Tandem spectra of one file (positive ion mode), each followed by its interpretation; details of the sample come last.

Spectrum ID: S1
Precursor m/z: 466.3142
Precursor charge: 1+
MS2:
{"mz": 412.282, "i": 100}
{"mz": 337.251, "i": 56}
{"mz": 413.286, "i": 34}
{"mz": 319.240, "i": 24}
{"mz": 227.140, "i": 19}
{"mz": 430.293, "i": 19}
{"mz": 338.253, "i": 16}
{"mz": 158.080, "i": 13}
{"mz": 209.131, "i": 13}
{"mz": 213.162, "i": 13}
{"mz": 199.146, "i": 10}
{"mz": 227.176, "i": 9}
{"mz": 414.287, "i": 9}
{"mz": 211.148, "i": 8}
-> The precursor loses H4O2 (two waters) to 430.293. C26H43NO6, [M+H]+: glycocholic acid or an isomer (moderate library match). CC(CCC(=O)NCC(=O)O)C1CCC2C3C(O)CC4CC(O)CCC4(C)C3CC(O)C12C. RT 4.1 min.

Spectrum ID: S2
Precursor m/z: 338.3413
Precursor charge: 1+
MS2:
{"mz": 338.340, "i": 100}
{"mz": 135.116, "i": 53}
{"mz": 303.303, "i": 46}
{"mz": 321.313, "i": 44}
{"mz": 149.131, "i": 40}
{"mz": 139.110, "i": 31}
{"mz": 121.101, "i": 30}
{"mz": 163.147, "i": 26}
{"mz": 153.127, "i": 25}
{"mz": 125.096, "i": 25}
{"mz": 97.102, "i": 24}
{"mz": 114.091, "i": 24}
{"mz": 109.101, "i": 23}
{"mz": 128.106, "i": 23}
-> Fragment formulas: 303.303 C22H39+, 135.116 C10H15+. [M+H]+ of FA 22:1 amide, C22H43NO; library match, given at the level the spectrum supports. RT 8.6 min.

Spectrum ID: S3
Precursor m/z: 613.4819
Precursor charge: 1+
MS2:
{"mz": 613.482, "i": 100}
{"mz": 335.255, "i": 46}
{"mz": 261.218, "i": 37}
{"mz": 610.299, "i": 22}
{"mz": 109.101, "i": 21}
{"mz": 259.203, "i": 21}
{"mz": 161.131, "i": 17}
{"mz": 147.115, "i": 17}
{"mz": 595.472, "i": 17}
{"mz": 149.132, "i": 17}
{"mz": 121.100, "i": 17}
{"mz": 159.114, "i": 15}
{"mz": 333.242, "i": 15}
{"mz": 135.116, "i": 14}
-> Fragment formulas: 335.255 C21H35O3+, 259.203 C18H27O+, 109.101 C8H13+. Likely formula C39H64O5 ([M+H]+, ion C39H65O5+). Confidence 0.91. RT 8.3 min.

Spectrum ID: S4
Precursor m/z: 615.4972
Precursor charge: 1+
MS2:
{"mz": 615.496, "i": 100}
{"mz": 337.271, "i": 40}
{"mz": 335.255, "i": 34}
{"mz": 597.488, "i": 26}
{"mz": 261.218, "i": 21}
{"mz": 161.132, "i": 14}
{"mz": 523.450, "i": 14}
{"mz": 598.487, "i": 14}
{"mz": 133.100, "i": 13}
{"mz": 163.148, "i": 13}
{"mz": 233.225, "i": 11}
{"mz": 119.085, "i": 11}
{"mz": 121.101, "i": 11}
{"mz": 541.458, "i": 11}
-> Fragment formulas: 597.488 C39H65O4+, 337.271 C21H37O3+, 335.255 C21H35O3+, 161.132 C12H17+. Best ion formula, uncertain: C39H67O5+. RT 8.6 min.

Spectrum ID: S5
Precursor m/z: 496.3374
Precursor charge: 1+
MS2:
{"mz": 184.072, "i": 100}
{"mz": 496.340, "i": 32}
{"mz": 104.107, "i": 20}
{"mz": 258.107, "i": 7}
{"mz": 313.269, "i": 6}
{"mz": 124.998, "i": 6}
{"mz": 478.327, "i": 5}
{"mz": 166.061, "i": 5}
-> Main product ions: 478.327 C24H49NO6P+, 184.072 C5H15NO4P+, 166.061 C5H13NO3P+, 104.107 C5H14NO+. LPC 16:0, C24H50NO7P, [M+H]+; lysophosphatidylcholine by its class-specific fragments. RT 5.8 min.

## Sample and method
Organism: Capsicum annuum
Acquired on: maXis
Preparation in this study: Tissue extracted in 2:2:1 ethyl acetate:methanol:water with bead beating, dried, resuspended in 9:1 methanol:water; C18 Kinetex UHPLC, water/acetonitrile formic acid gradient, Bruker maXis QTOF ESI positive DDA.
Sample: method: maXis QTOF, C18, positive mode; material: stem
Project: 3D Nightshade MaXis
